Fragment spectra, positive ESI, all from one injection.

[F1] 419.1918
Weak | 116.0706; 121.0841; 127.0866 [C6H11N2O+]; 155.0815; 167.0893; 177.1022 [C10H13N2O+]; 188.0707; 198.0956; 205.0972; 232.1292 [C9H18N3O4+]; 233.1328; 254.1134 [C11H16N3O4+]; 362.1830; 401.1820 [C20H25N4O5+]
Strong | 120.0808 [C8H10N+]; 166.0863 [C9H12NO2+]; 197.0920 [C9H13N2O3+]; 223.1078 [C11H15N2O3+]
ID: Likely formula C20H26N4O6 ([M+H]+, ion C20H27N4O6+). RT 3.0 min.

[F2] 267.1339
Weak | 135.0996; 144.0807; 155.0814; 161.1073 [C10H13N2+]; 163.0945; 179.1178 [C10H15N2O+]; 193.1334 [C11H17N2O+]; 203.1176; 221.1283 [C12H17N2O2+]; 225.1233 [C11H17N2O3+]; 240.1425; 249.1232; 267.1337 [C13H19N2O4+ (precursor)]
Strong | 134.0963 [C9H12N+]; 162.0913 [C10H12NO+]; 197.1283 [C10H17N2O2+]; 239.1389 [C12H19N2O3+]
ID: Likely formula C13H18N2O4 ([M+H]+, ion C13H19N2O4+). RT 3.0 min.
Structure candidates for C13H18N2O4 [M+H]+, most likely first: 0.19 CC(=O)NC(CCCCn1cccc1C=O)C(=O)O (in silico); 0.81 not listed

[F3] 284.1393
Weak | 115.0865 [C5H11N2O+]; 131.0683; 132.0806 [C9H10N+]; 153.0657 [C7H9N2O2+]; 159.0916 [C10H11N2+ tryptophan immonium]; 170.0599 [C11H8NO+]
Strong | 130.0650 [C9H8N+ indolylmethyl (quinolinium)]; 284.1391 [C16H18N3O2+ (precursor)]
ID: Neutral formula C16H17N3O2 ([M+H]+); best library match cyclo(L-Trp-L-Pro), SMILES O=C1NC(Cc2c[nH]c3ccccc23)C(=O)N2CCCC12. RT 3.0 min.

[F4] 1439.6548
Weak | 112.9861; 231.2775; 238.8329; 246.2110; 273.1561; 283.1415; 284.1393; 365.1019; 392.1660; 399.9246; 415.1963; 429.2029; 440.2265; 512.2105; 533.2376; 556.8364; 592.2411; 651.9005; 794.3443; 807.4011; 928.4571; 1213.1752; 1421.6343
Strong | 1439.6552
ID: No confident match or formula. RT 3.2 min.

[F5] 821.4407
Weak | 127.0866 [C6H11N2O+]; 155.0815 [C7H11N2O2+]; 170.1368; 197.1284 [C10H17N2O2+]; 216.1427; 253.1548; 254.1503; 268.1653; 282.2179; 310.2126 [C16H28N3O3+]; 339.1371; 339.2392; 367.2340; 385.2448; 391.1976; 410.2117; 419.1920; 438.2062; 522.2921; 550.2868; 551.2897; 581.3660; 582.3693; 607.3083
Strong | 169.1335 [C9H17N2O+]; 215.1391 [C10H19N2O3+]; 272.1604; 338.1347; 409.2082; 437.2031
ID: Likely formula C38H60N8O12 ([M+H]+, ion C38H61N8O12+). RT 3.5 min.
Structure candidates for C38H60N8O12 [M+H]+, most likely first: 0.20 CC(C)CC(NC(=O)C(NC(=O)C1CCCN1C(=O)C(CCC(=O)O)NC(=O)C1CCC(=O)N1)C(C)C)C(=O)NCC(=O)N1CCCC1C(=O)NC(C(=O)O)C(C)C (in silico); 0.80 not listed

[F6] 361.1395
Weak | 132.1018; 169.0859; 178.0863 [C10H12NO2+]; 185.1073; 202.1066; 213.1024; 227.1176 [C14H15N2O+]; 240.1381 [C16H18NO+]; 256.1158; 271.1074; 274.1270; 279.1130; 284.1120; 297.1237 [C17H17N2O3+]; 302.1222; 315.1337 [C17H19N2O4+]; 316.1373; 325.1190 [C18H17N2O4+]; 334.1478; 343.1291 [C18H19N2O5+]; 343.1647; 344.1319
Strong | 255.1127 [C15H15N2O2+]; 273.1233 [C15H17N2O3+]; 283.1077 [C16H15N2O3+]; 301.1182 [C16H17N2O4+]; 333.1444 [C17H21N2O5+]; 361.1393 [C18H21N2O6+ (precursor)]
ID: Likely formula C18H20N2O6 ([M+H]+, ion C18H21N2O6+). RT 3.5 min.
Structure candidates for C18H20N2O6 [M+H]+, most likely first: 0.09 CC1=C(CCC(=O)O)C(=Cc2[nH]c(C=O)c(C)c2CCC(=O)O)NC1=O (in silico); 0.03 Cc1c(-c2[nH]c(C=O)c(CCC(=O)O)c2C)[nH]c(C=O)c1CCC(=O)O (in silico); 0.03 Cc1c(C=O)[nH]c(-c2[nH]c(C=O)c(C)c2CCC(=O)O)c1CCC(=O)O (in silico); 0.85 not listed

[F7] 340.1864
Weak | 130.0650; 138.0914; 164.0707; 165.0661; 165.1022 [C9H13N2O+]; 212.0815; 213.0658; 243.1335 [C11H19N2O4+]; 277.1550; 294.1810 [C15H24N3O3+]; 295.1837; 296.1601 [C14H22N3O4+]; 297.1804; 322.1761; 324.1634
Strong | 181.0971 [C9H13N2O2+]; 323.1606 [C16H23N2O5+]; 340.1866 [C16H26N3O5+ (precursor)]
ID: Likely formula C16H25N3O5 ([M+H]+, ion C16H26N3O5+). RT 3.6 min.

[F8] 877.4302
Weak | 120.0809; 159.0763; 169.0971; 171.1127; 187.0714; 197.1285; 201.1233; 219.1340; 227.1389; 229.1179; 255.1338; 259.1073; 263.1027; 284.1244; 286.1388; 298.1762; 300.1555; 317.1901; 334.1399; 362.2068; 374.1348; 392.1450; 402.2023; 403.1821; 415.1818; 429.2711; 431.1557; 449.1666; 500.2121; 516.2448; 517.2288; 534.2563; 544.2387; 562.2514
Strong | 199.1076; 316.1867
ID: Unknown. RT 3.7 min.

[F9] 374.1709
Weak | 138.0913; 164.0706 [C9H10NO2+]; 165.0659; 165.1023 [C9H13N2O+]; 277.1180; 311.1390 [C18H19N2O3+]; 328.1656 [C18H22N3O3+]; 330.1444 [C17H20N3O4+]; 331.1655; 339.1330; 356.1611; 358.1476
Strong | 181.0971 [C9H13N2O2+]; 357.1444 [C19H21N2O5+]; 374.1711 [C19H24N3O5+ (precursor)]
ID: Ion formula C19H24N3O5+; adduct and structure open. RT 3.7 min.

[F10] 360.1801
Weak | 101.0596; 103.0390 [C4H7O3+]; 109.0646; 111.0803 [C7H11O+]; 123.0805 [C8H11O+]; 125.0595; 137.0960; 156.0808; 168.0808 [C12H10N+]; 169.0854; 185.0835; 198.0912; 214.0859 [C13H12NO2+]; 224.1436 [C16H18N+]; 226.0860; 236.1434; 254.1541 [C17H20NO+]; 255.1571; 258.1121; 271.1523; 278.1538; 283.1522; 297.1679; 298.1439 [C18H20NO3+]; 301.1626; 312.1593 [C19H22NO3+]; 315.1782; 324.1593 [C20H22NO3+]; 342.1704 [C20H24NO4+]
Strong | 258.1488 [C16H20NO2+]; 270.1488 [C17H20NO2+]; 282.1488 [C18H20NO2+]; 296.1645 [C19H22NO2+]; 300.1594 [C18H22NO3+]; 314.1744 [C19H24NO3+]; 360.1803 [C20H26NO5+ (precursor)]
ID: Likely formula C20H25NO5 ([M+H]+, ion C20H26NO5+). RT 5.0 min.

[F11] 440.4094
Weak | 102.0912; 109.1012; 123.0415; 123.0804 [C8H11O+]; 123.1169; 137.0574; 181.0837; 283.2631 [C18H35O2+]; 300.2896 [C18H38NO2+]; 301.2927; 341.3242; 384.3466
Strong | 340.3211 [C21H42NO2+]; 440.4099 [C27H54NO3+ (precursor)]
ID: Likely formula C27H53NO3 ([M+H]+, ion C27H54NO3+). RT 7.5 min.
Structure candidates for C27H53NO3 [M+H]+, most likely first: 0.21 CCCCCCCCCCCCCCCC(=O)OCCN1C(C)(C)CC(O)CC1(C)C (in silico); 0.79 not listed

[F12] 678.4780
Weak | 101.0596; 115.0753; 121.0648 [C8H9O+]; 123.0416; 123.0804 [C8H11O+]; 130.0864; 131.0703 [C6H11O3+]; 134.0891; 147.0804 [C10H11O+]; 149.0960 [C10H13O+]; 163.1119; 165.0910 [C10H13O2+]; 167.1066 [C10H15O2+]; 175.0965 [C8H15O4+]; 177.1122 [C8H17O4+]; 191.1066 [C12H15O2+]; 193.1227 [C12H17O2+]; 197.0784; 209.1172 [C12H17O3+]; 211.1328; 221.1383; 235.1325; 245.1899; 248.2097; 273.2211 [C19H29O+]; 289.2522 [C20H33O+]; 292.2351; 317.2478; 335.2579 [C21H35O3+]; 537.4872 [C34H65O4+]
Strong | 133.0859 [C6H13O3+]; 247.2057 [C17H27O+]; 291.2318 [C19H31O2+]
ID: Ion formula C35H68NO11+; adduct and structure open. RT 7.7 min.

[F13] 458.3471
Weak | 101.0596 [C5H9O2+]; 109.1012 [C8H13+]; 111.0803 [C7H11O+]; 113.0596 [C6H9O2+]; 121.1011; 123.0416; 123.0804 [C8H11O+]; 123.1166 [C9H15+]; 134.0891; 137.0571; 137.0960 [C9H13O+]; 147.0804 [C10H11O+]; 166.0941; 169.0858 [C9H13O3+]; 177.1120; 183.0625; 191.1064; 197.0782; 209.0786; 210.1202; 227.1276 [C12H19O4+]; 247.2057 [C17H27O+]; 253.1423; 255.1204; 269.1360; 271.1541 [C14H23O5+]; 316.1839; 329.1566; 335.2572; 441.3212 [C25H45O6+]
Strong | 121.0648 [C8H9O+]; 133.0859; 165.0910 [C10H13O2+]; 209.1172 [C12H17O3+]; 291.2317; 315.1801 [C16H27O6+]
ID: Likely formula C25H44O6 ([M+NH4]+, ion C25H48NO6+). RT 7.7 min.
Structure candidates for C25H44O6 [M+NH4]+, most likely first: 0.43 CCCCCCC(C)(C)c1ccc(OCCOCCOCCOCCOCCO)cc1; 0.11 CCCCCCCCCc1ccc(OCCOCCOCCOCCOCCO)cc1; 0.04 CCCCCC(C)(CC)c1ccc(OCCOCCOCCOCCOCCO)cc1; 0.04 CCC(C)CCC(CC)c1ccc(OCCOCCOCCOCCOCCO)cc1; 0.38 not listed

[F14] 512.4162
Weak | 111.0804; 123.0417; 123.0805 [C8H11O+]; 130.0863; 131.0704; 134.0892; 137.0574; 209.0787; 221.1386; 239.1488 [C10H23O6+]; 267.1209; 283.1757 [C12H27O7+]; 328.2055
Strong | 133.0860 [C6H13O3+]; 177.1122 [C8H17O4+]; 327.2015 [C14H31O8+]
ID: Likely formula C26H54O8 ([M+NH4]+, ion C26H58NO8+). RT 7.8 min.
Structure candidates for C26H54O8 [M+NH4]+, most likely first: 0.38 Dodecylheptaglycol, CCCCCCCCCCCCOCCOCCOCCOCCOCCOCCOCCO; 0.04 CCCCCCCCCCC(C)OCCOCCOCCOCCOCCOCCOCCO (in silico); 0.04 CCCCCCCC(CCCC)OCCOCCOCCOCCOCCOCCOCCO; 0.54 not listed

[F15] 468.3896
Weak | 109.1013; 123.0416; 123.0802; 123.1169; 130.0863; 134.0894; 195.1227 [C8H19O5+]; 239.1488 [C10H23O6+]; 284.1782; 311.2950; 328.3210; 369.3551
Strong | 133.0859; 177.1122; 283.1752 [C12H27O7+]; 368.3524 [C23H46NO2+]
ID: Ion formula C24H54NO7+; adduct and structure open. RT 7.8 min.

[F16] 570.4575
Weak | 123.0417; 123.0805; 130.0864; 131.0703; 134.0891; 137.0573; 221.1384 [C10H21O5+]; 239.1491; 283.1751 [C12H27O7+]; 327.2019 [C14H31O8+]; 371.2276 [C16H35O9+]; 372.2316
Strong | 133.0860 [C6H13O3+]; 177.1122 [C8H17O4+]
ID: Likely formula C29H60O9 ([M+NH4]+, ion C29H64NO9+). RT 8.0 min.
Structure candidates for C29H60O9 [M+NH4]+, most likely first: 0.27 CCCCCCCCCCCC(C)OCCOCCOCCOCCOCCOCCOCCOCCO; 0.18 CCCCCCCCCCCCCOCCOCCOCCOCCOCCOCCOCCOCCO; 0.55 not listed

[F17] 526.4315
Weak | 123.0417; 123.0805; 130.0863; 131.0703; 134.0894; 195.1228; 221.1381; 239.1489 [C10H23O6+]; 283.1754 [C12H27O7+]; 328.2048
Strong | 133.0860; 177.1122; 327.2014 [C14H31O8+]
ID: Likely formula C27H56O8 ([M+NH4]+, ion C27H60NO8+). Likely class: Organooxygen compounds. RT 8.0 min.
Structure candidates for C27H56O8 [M+NH4]+, most likely first: 0.17 CCCCCCCCCCCCCOCCOCCOCCOCCOCCOCCOCCO; 0.09 CCCCCCCCCCCC(C)OCCOCCOCCOCCOCCOCCOCCO (in silico); 0.74 not listed

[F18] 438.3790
Weak | 101.0597; 109.1012; 123.0416; 123.0805; 130.0864; 134.0892; 151.0966 [C6H15O4+]; 177.1123; 193.0836; 195.1227 [C8H19O5+]; 209.0784; 240.1524; 267.1201; 398.2456
Strong | 133.0860; 239.1490 [C10H23O6+]
ID: Likely formula C23H48O6 ([M+NH4]+, ion C23H52NO6+). RT 8.1 min.
Structure candidates for C23H48O6 [M+NH4]+, most likely first: 0.13 2-[2-[2-[2-(2-tridecoxyethoxy)ethoxy]ethoxy]ethoxy]ethanol, CCCCCCCCCCCCCOCCOCCOCCOCCOCCO; 0.12 CCCCCCCCCCCC(C)OCCOCCOCCOCCOCCO (in silico); 0.75 not listed

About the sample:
Source: Streptomyces sp.
MS platform: Q Exactive
Sample: medium: ISP-2 agar; material: culture extract; extract: methanol; time: 14 days; method: C18 reversed phase, positive mode DDA, Q Exactive
Project: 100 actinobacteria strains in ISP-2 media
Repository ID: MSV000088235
